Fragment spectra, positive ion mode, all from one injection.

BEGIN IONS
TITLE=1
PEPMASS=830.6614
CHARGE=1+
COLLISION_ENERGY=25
184.073 100 C5H15NO4P+
830.666 6 precursor
END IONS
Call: PC 39:1, C47H92NO8P, [M+H]+; phosphatidylcholine by its class-specific fragments. Sum composition; the individual chains are not resolved. It comes off at 13.4 min.

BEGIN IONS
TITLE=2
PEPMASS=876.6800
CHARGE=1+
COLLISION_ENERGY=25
184.073 100 C5H15NO4P+
END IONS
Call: [M+H]+ of PC O-44:6, C52H94NO7P (rule-based lipid annotation). Sum composition; the individual chains are not resolved. It comes off at 13.4 min.

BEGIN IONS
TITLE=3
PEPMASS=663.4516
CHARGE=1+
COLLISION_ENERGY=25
439.202 18 C26H32O4P+
495.265 100 C30H40O4P+
551.327 76 C34H48O4P+
607.390 48 C38H56O4P+ (loss of C4H8)
663.452 11 precursor
END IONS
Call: Tris(2,4-di-tert-butylphenyl)phosphate, C42H63O4P, [M+H]+, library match (level 2). SMILES CC(C)(C)c1cc(C(C)(C)C)ccc1OP(=O)(Oc1ccc(C(C)(C)C)cc1C(C)(C)C)Oc1ccc(C(C)(C)C)cc1C(C)(C)C. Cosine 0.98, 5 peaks. It comes off at 13.4 min.

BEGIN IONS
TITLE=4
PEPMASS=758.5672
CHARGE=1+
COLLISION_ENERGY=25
184.073 100 C5H15NO4P+
758.568 6 precursor
END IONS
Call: Level 3: PC 34:2 | C42H80NO8P | [M+H]+. It comes off at 13.4 min.

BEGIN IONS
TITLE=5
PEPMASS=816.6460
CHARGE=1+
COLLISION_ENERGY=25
184.073 100 C5H15NO4P+
185.076 9
END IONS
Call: Likely formula C46H90NO8P ([M+H]+, ion C46H91NO8P+). Confidence 1.00. It comes off at 13.4 min.

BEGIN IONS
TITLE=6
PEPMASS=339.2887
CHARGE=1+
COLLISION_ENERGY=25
81.070 10 C6H9+
83.086 12 C6H11+
95.086 12 C7H11+
97.101 10 C7H13+
109.101 8 C8H13+
111.117 4 C8H15+
121.101 9 C9H13+
135.117 8 C10H15+
149.132 4 C11H17+
339.289 100 precursor
END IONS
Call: Ion formula C21H39O3+; adduct and structure open. Class: Glycerolipids. Possibly formed in the source. Confidence 1.00. It comes off at 13.4 min.

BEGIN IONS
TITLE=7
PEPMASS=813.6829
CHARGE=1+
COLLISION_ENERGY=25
184.073 100 C5H15NO4P+
END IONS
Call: Likely formula C47H93N2O6P ([M+H]+, ion C47H94N2O6P+). Confidence 0.99. It comes off at 13.4 min.

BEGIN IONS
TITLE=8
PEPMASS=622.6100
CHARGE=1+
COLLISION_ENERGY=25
238.252 8 C16H32N+
256.263 16 C16H34NO+
266.284 6 C18H36N+
274.273 4 C16H36NO2+
284.294 12 C18H38NO+
586.591 6 C40H76NO+ (loss of 2 H2O)
604.601 100 C40H78NO2+ (loss of H2O)
622.615 10 precursor
END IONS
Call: Likely formula C40H79NO3 ([M+H]+, ion C40H80NO3+). Class: Sphingolipids. Confidence 1.00. It comes off at 13.4 min.

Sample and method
Sample origin: Homo sapiens
MS platform: ABI Sciex 6600 TripleTOF
Genotype: circLARP2 knockout
Strain: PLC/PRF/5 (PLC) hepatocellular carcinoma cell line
Material: Cultured cells
Sample: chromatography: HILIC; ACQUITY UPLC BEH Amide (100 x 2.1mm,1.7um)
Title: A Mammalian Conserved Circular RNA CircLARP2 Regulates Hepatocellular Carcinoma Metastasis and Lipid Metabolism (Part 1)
